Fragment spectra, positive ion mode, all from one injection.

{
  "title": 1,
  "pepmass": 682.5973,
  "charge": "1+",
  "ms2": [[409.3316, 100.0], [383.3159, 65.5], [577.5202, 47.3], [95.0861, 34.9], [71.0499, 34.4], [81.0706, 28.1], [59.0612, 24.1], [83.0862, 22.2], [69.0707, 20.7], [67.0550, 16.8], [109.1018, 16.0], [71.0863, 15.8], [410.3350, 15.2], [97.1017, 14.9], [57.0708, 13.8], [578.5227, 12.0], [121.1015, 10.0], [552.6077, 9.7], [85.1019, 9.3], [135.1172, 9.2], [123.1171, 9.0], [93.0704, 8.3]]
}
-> Ion C41H80NO6+, likely [M+NH4]+ of C41H76O6; structure open. Class: Glycerolipids. It comes off at 883 s.
Assigned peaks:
- 577.5202 C37H69O4+
- 552.6077 C37H78NO+
- 409.3316 C25H45O4+
- 383.3159 C23H43O4+
- 135.1172 C10H15+
- 123.1171 C9H15+
- 121.1015 C9H13+
- 109.1018 C8H13+
- 97.1017 C7H13+
- 95.0861 C7H11+
- 93.0704 C7H9+
- 85.1019 C6H13+
- 83.0862 C6H11+
- 81.0706 C6H9+
- 71.0863 C5H11+
- 71.0499 C4H7O+
- 69.0707 C5H9+
- 67.0550 C5H7+
- 57.0708 C4H9+

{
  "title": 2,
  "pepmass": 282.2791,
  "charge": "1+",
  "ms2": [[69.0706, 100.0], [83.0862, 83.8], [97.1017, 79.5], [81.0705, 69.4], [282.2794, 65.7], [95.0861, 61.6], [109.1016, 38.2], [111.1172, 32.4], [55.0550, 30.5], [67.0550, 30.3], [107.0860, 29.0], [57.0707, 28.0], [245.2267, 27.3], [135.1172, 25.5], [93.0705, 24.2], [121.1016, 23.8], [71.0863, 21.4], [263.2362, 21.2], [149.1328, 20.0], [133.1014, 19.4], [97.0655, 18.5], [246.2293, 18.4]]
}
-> Ion formula C18H36NO+; adduct and structure open. It comes off at 313 s.
Assigned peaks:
- 282.2794 C18H36NO+ precursor
- 149.1328 C11H17+
- 135.1172 C10H15+
- 133.1014 C10H13+
- 121.1016 C9H13+
- 111.1172 C8H15+
- 109.1016 C8H13+
- 107.0860 C8H11+
- 97.1017 C7H13+
- 97.0655 C6H9O+
- 95.0861 C7H11+
- 93.0705 C7H9+
- 83.0862 C6H11+
- 81.0705 C6H9+
- 71.0863 C5H11+
- 69.0706 C5H9+
- 67.0550 C5H7+
- 57.0707 C4H9+
- 55.0550 C4H7+

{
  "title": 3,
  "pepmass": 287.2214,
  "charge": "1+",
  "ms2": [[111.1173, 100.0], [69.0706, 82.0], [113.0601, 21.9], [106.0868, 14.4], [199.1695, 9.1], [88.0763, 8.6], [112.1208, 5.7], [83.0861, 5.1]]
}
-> C16H30O4, seen as [M+H]+; assigned to 2,2,4-Trimethyl-1,3-pentadienol diisobutyrate, CC(C)C(=O)OCC(C)(C)C(OC(=O)C(C)C)C(C)C. Class: Carboxylic acids and derivatives. It comes off at 216 s.
Assigned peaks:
- 199.1695 C12H23O2+ (loss of C4H8O2)
- 113.0601 C6H9O2+
- 111.1173 C8H15+
- 83.0861 C6H11+
- 69.0706 C5H9+
Possible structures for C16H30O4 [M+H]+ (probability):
- 2,2,4-Trimethyl-1,3-pentadienol diisobutyrate, CC(C)C(=O)OCC(C)(C)C(OC(=O)C(C)C)C(C)C 0.91
- not listed 0.09

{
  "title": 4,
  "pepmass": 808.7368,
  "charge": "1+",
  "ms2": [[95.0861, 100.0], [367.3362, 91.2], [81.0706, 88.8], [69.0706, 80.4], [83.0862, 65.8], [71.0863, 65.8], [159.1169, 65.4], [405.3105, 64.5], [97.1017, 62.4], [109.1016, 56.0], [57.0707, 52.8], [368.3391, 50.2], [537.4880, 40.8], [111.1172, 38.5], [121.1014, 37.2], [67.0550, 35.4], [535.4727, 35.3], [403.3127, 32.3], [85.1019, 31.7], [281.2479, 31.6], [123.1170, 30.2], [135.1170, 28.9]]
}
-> Ion formula C50H98NO6+; adduct and structure open. It comes off at 986 s.
Assigned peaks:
- 537.4880 C34H65O4+
- 535.4727 C34H63O4+
- 367.3362 C27H43+
- 281.2479 C18H33O2+
- 159.1169 C12H15+
- 135.1170 C10H15+
- 123.1170 C9H15+
- 121.1014 C9H13+
- 111.1172 C8H15+
- 109.1016 C8H13+
- 97.1017 C7H13+
- 95.0861 C7H11+
- 85.1019 C6H13+
- 83.0862 C6H11+
- 81.0706 C6H9+
- 71.0863 C5H11+
- 69.0706 C5H9+
- 67.0550 C5H7+
- 57.0707 C4H9+

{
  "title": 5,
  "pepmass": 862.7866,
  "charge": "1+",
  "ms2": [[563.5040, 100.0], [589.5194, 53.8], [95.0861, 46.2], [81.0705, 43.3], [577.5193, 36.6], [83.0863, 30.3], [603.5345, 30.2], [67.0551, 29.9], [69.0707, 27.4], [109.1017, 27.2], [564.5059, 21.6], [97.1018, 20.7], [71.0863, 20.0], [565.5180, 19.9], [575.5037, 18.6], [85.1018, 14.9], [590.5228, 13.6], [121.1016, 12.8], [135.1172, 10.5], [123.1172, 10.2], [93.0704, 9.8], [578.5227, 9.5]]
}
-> Ion formula C54H104NO6+; adduct and structure open. Class: Glycerolipids. It comes off at 998 s.
Assigned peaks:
- 603.5345 C39H71O4+
- 589.5194 C38H69O4+
- 577.5193 C37H69O4+
- 575.5037 C37H67O4+
- 565.5180 C36H69O4+
- 563.5040 C36H67O4+
- 135.1172 C10H15+
- 123.1172 C9H15+
- 121.1016 C9H13+
- 109.1017 C8H13+
- 97.1018 C7H13+
- 95.0861 C7H11+
- 93.0704 C7H9+
- 85.1018 C6H13+
- 83.0863 C6H11+
- 81.0705 C6H9+
- 71.0863 C5H11+
- 69.0707 C5H9+
- 67.0551 C5H7+

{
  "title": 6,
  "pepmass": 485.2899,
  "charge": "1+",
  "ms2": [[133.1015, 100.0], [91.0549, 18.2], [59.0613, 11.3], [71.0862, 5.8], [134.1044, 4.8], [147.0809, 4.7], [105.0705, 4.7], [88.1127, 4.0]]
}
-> [M+H]+ of C29H40O6; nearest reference CCCc1ccc(C2OC(C(O)CO)C3OC(c4ccc(CCC)cc4)OC(CCC)C3O2)cc1, or a close isomer. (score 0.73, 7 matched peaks). It comes off at 241 s.
Assigned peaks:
- 147.0809 C10H11O+
- 133.1015 C10H13+
- 105.0705 C8H9+
- 91.0549 C7H7+

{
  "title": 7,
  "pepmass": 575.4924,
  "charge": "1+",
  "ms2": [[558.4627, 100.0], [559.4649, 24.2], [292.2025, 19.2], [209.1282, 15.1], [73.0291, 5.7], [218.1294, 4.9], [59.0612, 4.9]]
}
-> Ion C34H63N4O3+, likely [M+NH4]+ of C34H59N3O3; structure open. It comes off at 497 s.
Assigned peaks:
- 558.4627 C34H60N3O3+ (loss of NH3)
- 292.2025 C16H26N3O2+
- 218.1294 C12H16N3O+
- 209.1282 C11H17N2O2+
- 73.0291 C3H5O2+
- 59.0612 C2H7N2+
Possible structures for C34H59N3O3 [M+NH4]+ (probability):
- CCCCCCCCCCCCCCCCCC(=O)Nc1cc(NC(=O)C(C)(C)C)cc(NC(=O)C(C)(C)C)c1 (in silico) 0.17
- not listed 0.83

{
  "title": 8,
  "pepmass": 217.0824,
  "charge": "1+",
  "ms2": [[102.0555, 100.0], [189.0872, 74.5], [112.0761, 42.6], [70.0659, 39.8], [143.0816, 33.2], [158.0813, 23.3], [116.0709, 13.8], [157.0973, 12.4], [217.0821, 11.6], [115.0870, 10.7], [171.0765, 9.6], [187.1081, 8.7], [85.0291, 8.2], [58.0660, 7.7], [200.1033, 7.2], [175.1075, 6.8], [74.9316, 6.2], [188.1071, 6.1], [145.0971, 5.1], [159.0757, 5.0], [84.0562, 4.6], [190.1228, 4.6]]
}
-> Ion C8H13N2O5+, likely [M+H]+ of C8H12N2O5; structure open. Class: Carboxylic acids and derivatives. It comes off at 96 s.
Assigned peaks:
- 217.0821 C8H13N2O5+ precursor
- 189.0872 C7H13N2O4+ (loss of CO)
- 171.0765 C7H11N2O3+ (loss of CH2O2)
- 159.0757 C6H11N2O3+ (loss of C2H2O2)
- 158.0813 C7H12NO3+ (loss of CHNO2)
- 145.0971 C6H13N2O2+ (loss of C2O3)
- 143.0816 C6H11N2O2+ (loss of C2H2O3)
- 116.0709 C5H10NO2+
- 115.0870 C5H11N2O+
- 112.0761 C6H10NO+
- 102.0555 C4H8NO2+
- 85.0291 C4H5O2+
- 70.0659 C4H8N+
- 58.0660 C3H8N+
Possible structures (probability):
- Ethylenediaminetriacetic acid, O=C(O)CNCCN(CC(=O)O)CC(=O)O as [M+H-H2O]+ 0.06
- 2-[4-(carboxymethyl)-3-oxopiperazin-1-yl]acetic acid, O=C(O)CN1CCN(CC(=O)O)C(=O)C1 as [M+H]+ 0.04
- not listed 0.90

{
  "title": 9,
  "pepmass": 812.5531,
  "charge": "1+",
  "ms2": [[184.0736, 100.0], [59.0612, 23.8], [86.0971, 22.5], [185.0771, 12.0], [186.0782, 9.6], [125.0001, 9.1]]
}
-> Ion formula C46H80NNaO7P+; adduct and structure open. Class: Glycerophospholipids. Another ion of the same compound would help confirm this. It comes off at 726 s.
Assigned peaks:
- 86.0971 C5H12N+

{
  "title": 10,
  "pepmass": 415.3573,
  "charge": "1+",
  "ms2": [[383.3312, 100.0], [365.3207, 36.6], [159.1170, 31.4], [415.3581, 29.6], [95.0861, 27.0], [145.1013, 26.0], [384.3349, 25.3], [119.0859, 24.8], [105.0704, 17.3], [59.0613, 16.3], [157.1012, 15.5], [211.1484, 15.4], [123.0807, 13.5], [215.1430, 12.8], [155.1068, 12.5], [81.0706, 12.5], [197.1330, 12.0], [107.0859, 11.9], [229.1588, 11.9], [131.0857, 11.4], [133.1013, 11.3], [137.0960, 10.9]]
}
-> Ion formula C28H47O2+; adduct and structure open. Class: Steroids and steroid derivatives. It comes off at 393 s.
Assigned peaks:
- 415.3581 C28H47O2+ precursor
- 383.3312 C27H43O+ (loss of CH4O)
- 365.3207 C27H41+ (loss of CH6O2)
- 229.1588 C16H21O+
- 215.1430 C15H19O+
- 211.1484 C16H19+
- 197.1330 C15H17+
- 159.1170 C12H15+
- 157.1012 C12H13+
- 155.1068 C9H15O2+
- 145.1013 C11H13+
- 137.0960 C9H13O+
- 133.1013 C10H13+
- 131.0857 C10H11+
- 123.0807 C8H11O+
- 119.0859 C9H11+
- 107.0859 C8H11+
- 105.0704 C8H9+
- 95.0861 C7H11+
- 81.0706 C6H9+

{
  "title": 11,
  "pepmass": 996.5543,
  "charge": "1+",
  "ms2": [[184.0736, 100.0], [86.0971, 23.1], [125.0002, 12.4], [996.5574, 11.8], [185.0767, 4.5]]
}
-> No annotation. It comes off at 547 s.

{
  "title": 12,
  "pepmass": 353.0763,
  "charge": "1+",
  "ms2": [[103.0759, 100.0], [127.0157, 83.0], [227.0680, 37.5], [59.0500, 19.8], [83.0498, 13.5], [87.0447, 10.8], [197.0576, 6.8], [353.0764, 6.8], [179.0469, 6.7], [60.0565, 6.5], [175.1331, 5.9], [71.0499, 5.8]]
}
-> Ion C9H23O10P2+, likely [M+H]+ of C9H22O10P2; structure open. It comes off at 99 s.
Assigned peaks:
- 353.0764 C9H23O10P2+ precursor
- 227.0680 C7H16O6P+
- 197.0576 C6H14O5P+
- 179.0469 C6H12O4P+
- 175.1331 C9H19O3+
- 127.0157 C2H8O4P+
- 103.0759 C5H11O2+
- 87.0447 C4H7O2+
- 83.0498 C5H7O+
- 71.0499 C4H7O+
- 59.0500 C3H7O+
Possible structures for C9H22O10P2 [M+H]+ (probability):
- COP(=O)(OC)OCC(CO)(CO)COP(=O)(OC)OC (in silico) 0.21
- not listed 0.79

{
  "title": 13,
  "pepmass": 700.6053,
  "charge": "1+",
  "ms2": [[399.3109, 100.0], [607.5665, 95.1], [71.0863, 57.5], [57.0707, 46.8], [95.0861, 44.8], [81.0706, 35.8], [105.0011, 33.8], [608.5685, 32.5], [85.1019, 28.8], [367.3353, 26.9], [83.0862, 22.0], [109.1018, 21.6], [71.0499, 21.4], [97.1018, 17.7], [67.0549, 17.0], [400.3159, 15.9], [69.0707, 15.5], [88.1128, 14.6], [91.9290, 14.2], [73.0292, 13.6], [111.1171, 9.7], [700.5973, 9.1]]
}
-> Ion formula C41H82NO7+; adduct and structure open. It comes off at 905 s.
Assigned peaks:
- 607.5665 C39H75O4+ (loss of C2H7NO3)
- 399.3109 C23H43O5+
- 367.3353 C27H43+
- 111.1171 C8H15+
- 109.1018 C8H13+
- 97.1018 C7H13+
- 95.0861 C7H11+
- 85.1019 C6H13+
- 83.0862 C6H11+
- 81.0706 C6H9+
- 73.0292 C3H5O2+
- 71.0863 C5H11+
- 71.0499 C4H7O+
- 69.0707 C5H9+
- 67.0549 C5H7+
- 57.0707 C4H9+

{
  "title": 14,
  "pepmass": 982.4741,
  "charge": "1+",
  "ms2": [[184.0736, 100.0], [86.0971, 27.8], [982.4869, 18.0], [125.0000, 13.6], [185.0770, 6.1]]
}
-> No annotation. It comes off at 658 s.

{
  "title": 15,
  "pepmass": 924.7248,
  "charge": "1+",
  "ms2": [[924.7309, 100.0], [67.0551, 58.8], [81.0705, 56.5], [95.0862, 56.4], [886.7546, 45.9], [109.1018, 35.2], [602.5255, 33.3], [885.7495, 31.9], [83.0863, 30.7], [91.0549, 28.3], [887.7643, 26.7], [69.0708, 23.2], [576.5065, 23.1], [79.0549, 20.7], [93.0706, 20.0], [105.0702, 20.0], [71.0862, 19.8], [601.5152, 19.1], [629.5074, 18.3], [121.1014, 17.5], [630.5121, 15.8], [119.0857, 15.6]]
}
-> Ion formula C55H99NNaO8+; adduct and structure open. Another ion of the same compound would help confirm this. It comes off at 970 s.
Assigned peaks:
- 924.7309 C55H99NNaO8+ precursor
- 601.5152 C37H70NaO4+
- 121.1014 C9H13+
- 119.0857 C9H11+
- 109.1018 C8H13+
- 105.0702 C8H9+
- 95.0862 C7H11+
- 93.0706 C7H9+
- 91.0549 C7H7+
- 83.0863 C6H11+
- 81.0705 C6H9+
- 79.0549 C6H7+
- 71.0862 C5H11+
- 69.0708 C5H9+
- 67.0551 C5H7+

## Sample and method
Organism or sample type: Homo sapiens
MS platform: Q-Exactive
Preparation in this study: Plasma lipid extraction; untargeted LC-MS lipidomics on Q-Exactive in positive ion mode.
Material: plasma
Method: positive mode LC-MS, Q-Exactive
Clinical group: normal control
Data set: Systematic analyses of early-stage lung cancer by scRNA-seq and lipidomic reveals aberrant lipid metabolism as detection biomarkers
